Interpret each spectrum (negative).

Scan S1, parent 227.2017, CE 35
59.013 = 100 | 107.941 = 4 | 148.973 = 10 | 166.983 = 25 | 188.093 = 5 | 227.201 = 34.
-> Ion C14H27O2-, likely [M-H]- of C14H28O2; structure open. Likely class: Fatty Acyls. RT 945 s.
Peaks: 227.201: precursor | 59.013: C2H3O2-
Structure candidates for C14H28O2 [M-H]-, most likely first: Dodecyl acetate, CCCCCCCCCCCCOC(C)=O (0.11) | Myristic acid, CCCCCCCCCCCCCC(=O)O (0.10) | something else (0.79)

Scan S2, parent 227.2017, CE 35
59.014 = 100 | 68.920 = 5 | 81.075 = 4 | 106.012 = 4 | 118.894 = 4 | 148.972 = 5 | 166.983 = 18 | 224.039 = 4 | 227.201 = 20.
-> Ion C14H27O2-, likely [M-H]- of C14H28O2; structure open. Likely class: Fatty Acyls. RT 972 s.
Peaks: 227.201: precursor | 59.014: C2H3O2-
Structure candidates for C14H28O2 [M-H]-, most likely first: Dodecyl acetate, CCCCCCCCCCCCOC(C)=O (0.11) | Myristic acid, CCCCCCCCCCCCCC(=O)O (0.10) | something else (0.79)

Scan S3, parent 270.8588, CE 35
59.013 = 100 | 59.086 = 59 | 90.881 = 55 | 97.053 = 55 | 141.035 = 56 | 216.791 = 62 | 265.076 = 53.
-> Unassigned. RT 957 s.

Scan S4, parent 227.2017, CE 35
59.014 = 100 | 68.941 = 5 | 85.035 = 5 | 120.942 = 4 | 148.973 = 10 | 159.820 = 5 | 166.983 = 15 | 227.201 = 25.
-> Ion C14H27O2-, likely [M-H]- of C14H28O2; structure open. Likely class: Fatty Acyls. RT 924 s.
Peaks: 227.201: precursor | 59.014: C2H3O2-
Structure candidates for C14H28O2 [M-H]-, most likely first: Dodecyl acetate, CCCCCCCCCCCCOC(C)=O (0.11) | Myristic acid, CCCCCCCCCCCCCC(=O)O (0.10) | something else (0.79)

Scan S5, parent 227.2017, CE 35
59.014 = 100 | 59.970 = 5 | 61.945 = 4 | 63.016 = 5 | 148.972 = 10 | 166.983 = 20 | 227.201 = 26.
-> Ion C14H27O2-, likely [M-H]- of C14H28O2; structure open. Likely class: Fatty Acyls. RT 929 s.
Peaks: 227.201: precursor | 59.014: C2H3O2-
Structure candidates for C14H28O2 [M-H]-, most likely first: Dodecyl acetate, CCCCCCCCCCCCOC(C)=O (0.11) | Myristic acid, CCCCCCCCCCCCCC(=O)O (0.10) | something else (0.79)

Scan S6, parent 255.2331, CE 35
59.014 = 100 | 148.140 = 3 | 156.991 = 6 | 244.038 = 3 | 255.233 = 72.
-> Ion formula C16H31O2-; adduct and structure open. RT 954 s.
Peaks: 255.233: precursor | 59.014: C2H3O2-
Structure candidates for C16H32O2 [M-H]-, most likely first: Tetradecyl acetate, CCCCCCCCCCCCCCOC(C)=O (0.13) | tetradecan-2-yl acetate, CCCCCCCCCCCCC(C)OC(C)=O (0.03) | something else (0.84)

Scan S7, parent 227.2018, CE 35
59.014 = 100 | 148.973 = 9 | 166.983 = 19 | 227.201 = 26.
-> Ion C14H27O2-, likely [M-H]- of C14H28O2; structure open. Likely class: Fatty Acyls. RT 950 s.
Peaks: 227.201: precursor | 59.014: C2H3O2-
Structure candidates for C14H28O2 [M-H]-, most likely first: Dodecyl acetate, CCCCCCCCCCCCOC(C)=O (0.11) | Myristic acid, CCCCCCCCCCCCCC(=O)O (0.10) | something else (0.79)

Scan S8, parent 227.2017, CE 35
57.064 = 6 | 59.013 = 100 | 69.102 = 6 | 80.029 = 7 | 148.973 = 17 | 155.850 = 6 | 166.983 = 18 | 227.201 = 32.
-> Ion C14H27O2-, likely [M-H]- of C14H28O2; structure open. Likely class: Fatty Acyls. RT 934 s.
Peaks: 227.201: precursor | 59.013: C2H3O2-
Structure candidates for C14H28O2 [M-H]-, most likely first: Dodecyl acetate, CCCCCCCCCCCCOC(C)=O (0.11) | Myristic acid, CCCCCCCCCCCCCC(=O)O (0.10) | something else (0.79)

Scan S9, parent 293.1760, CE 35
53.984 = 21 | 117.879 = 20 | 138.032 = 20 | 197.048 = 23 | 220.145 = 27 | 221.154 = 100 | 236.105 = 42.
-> Ion formula C17H25O4-; adduct and structure open. RT 964 s.
Peaks: 236.105: C13H16O4-• | 221.154: C14H21O2- (C3H4O2 lost) | 220.145: C14H20O2-• | 138.032: C7H6O3-•

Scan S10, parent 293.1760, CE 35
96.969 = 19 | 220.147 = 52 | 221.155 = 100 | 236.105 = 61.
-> Ion formula C17H25O4-; adduct and structure open. RT 934 s.
Peaks: 236.105: C13H16O4-• | 221.155: C14H21O2- (C3H4O2 lost) | 220.147: C14H20O2-•

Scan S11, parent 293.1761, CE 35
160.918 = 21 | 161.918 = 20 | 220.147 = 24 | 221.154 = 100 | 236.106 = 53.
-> Ion formula C17H25O4-; adduct and structure open. Likely class: Prenol lipids. RT 929 s.
Peaks: 236.106: C13H16O4-• | 221.154: C14H21O2- (C3H4O2 lost) | 220.147: C14H20O2-•

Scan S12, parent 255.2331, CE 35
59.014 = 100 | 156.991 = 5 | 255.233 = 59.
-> Ion C16H31O2-, likely [M-H]- of C16H32O2; structure open. RT 973 s.
Peaks: 255.233: precursor | 59.014: C2H3O2-
Structure candidates for C16H32O2 [M-H]-, most likely first: Tetradecyl acetate, CCCCCCCCCCCCCCOC(C)=O (0.15) | tetradecan-2-yl acetate, CCCCCCCCCCCCC(C)OC(C)=O (0.04) | tetradecan-5-yl acetate, CCCCCCCCCC(CCCC)OC(C)=O (0.03) | something else (0.78)

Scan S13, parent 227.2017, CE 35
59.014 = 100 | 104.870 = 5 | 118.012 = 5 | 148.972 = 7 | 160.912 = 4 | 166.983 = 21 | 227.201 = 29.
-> Ion C14H27O2-, likely [M-H]- of C14H28O2; structure open. Likely class: Fatty Acyls. RT 956 s.
Peaks: 227.201: precursor | 59.014: C2H3O2-
Structure candidates for C14H28O2 [M-H]-, most likely first: Dodecyl acetate, CCCCCCCCCCCCOC(C)=O (0.11) | Myristic acid, CCCCCCCCCCCCCC(=O)O (0.10) | something else (0.79)

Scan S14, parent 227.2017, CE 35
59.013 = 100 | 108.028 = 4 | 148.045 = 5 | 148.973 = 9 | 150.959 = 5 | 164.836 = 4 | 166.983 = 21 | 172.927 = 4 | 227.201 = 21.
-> Ion C14H27O2-, likely [M-H]- of C14H28O2; structure open. Likely class: Fatty Acyls. RT 977 s.
Peaks: 227.201: precursor | 59.013: C2H3O2-
Structure candidates for C14H28O2 [M-H]-, most likely first: Dodecyl acetate, CCCCCCCCCCCCOC(C)=O (0.11) | Myristic acid, CCCCCCCCCCCCCC(=O)O (0.10) | something else (0.79)

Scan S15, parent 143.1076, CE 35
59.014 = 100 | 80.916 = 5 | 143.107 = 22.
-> Ion formula C8H15O2-; adduct and structure open. RT 936 s.
Peaks: 143.107: precursor | 59.014: C2H3O2- (C6H12 lost)

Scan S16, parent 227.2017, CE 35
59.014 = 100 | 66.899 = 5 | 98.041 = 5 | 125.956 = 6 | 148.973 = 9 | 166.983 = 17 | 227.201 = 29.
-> Ion C14H27O2-, likely [M-H]- of C14H28O2; structure open. Likely class: Fatty Acyls. RT 961 s.
Peaks: 227.201: precursor | 59.014: C2H3O2-
Structure candidates for C14H28O2 [M-H]-, most likely first: Dodecyl acetate, CCCCCCCCCCCCOC(C)=O (0.11) | Myristic acid, CCCCCCCCCCCCCC(=O)O (0.10) | something else (0.79)

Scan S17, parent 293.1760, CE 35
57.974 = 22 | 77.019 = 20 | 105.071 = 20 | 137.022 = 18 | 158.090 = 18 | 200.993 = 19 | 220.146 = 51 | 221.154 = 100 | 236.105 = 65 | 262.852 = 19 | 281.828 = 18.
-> Ion formula C17H25O4-; adduct and structure open. RT 976 s.
Peaks: 236.105: C13H16O4-• | 221.154: C14H21O2- (C3H4O2 lost) | 220.146: C14H20O2-• | 105.071: C8H9-

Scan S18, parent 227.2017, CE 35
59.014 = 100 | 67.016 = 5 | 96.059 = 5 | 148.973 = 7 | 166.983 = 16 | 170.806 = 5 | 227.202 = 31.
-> Ion C14H27O2-, likely [M-H]- of C14H28O2; structure open. Likely class: Fatty Acyls. RT 940 s.
Peaks: 227.202: precursor | 59.014: C2H3O2-
Structure candidates for C14H28O2 [M-H]-, most likely first: Dodecyl acetate, CCCCCCCCCCCCOC(C)=O (0.11) | Myristic acid, CCCCCCCCCCCCCC(=O)O (0.10) | something else (0.79)

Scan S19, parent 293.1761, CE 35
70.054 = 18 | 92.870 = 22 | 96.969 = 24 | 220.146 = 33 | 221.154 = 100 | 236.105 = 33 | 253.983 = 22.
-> Ion formula C17H25O4-; adduct and structure open. RT 951 s.
Peaks: 236.105: C13H16O4-• | 221.154: C14H21O2- (C3H4O2 lost) | 220.146: C14H20O2-•

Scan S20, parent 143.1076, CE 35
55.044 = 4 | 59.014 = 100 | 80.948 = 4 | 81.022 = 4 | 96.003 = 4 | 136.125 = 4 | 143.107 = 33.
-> Ion C8H15O2-, likely [M-H]- of C8H16O2; structure open. RT 959 s.
Peaks: 143.107: precursor | 59.014: C2H3O2- (C6H12 lost)
Structure candidates for C8H16O2 [M-H]-, most likely first: Hexyl acetate, CCCCCCOC(C)=O (0.25) | something else (0.75)

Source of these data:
Species: Vibrio cholerae
MS platform: Thermo Fusion Orbitrap
Study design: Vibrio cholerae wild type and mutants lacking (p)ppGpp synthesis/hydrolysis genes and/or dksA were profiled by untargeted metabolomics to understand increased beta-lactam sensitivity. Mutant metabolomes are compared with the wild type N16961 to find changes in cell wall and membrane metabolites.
Strain: N16961 background
Material: bacterial cells
Method: hilic neg
Sample: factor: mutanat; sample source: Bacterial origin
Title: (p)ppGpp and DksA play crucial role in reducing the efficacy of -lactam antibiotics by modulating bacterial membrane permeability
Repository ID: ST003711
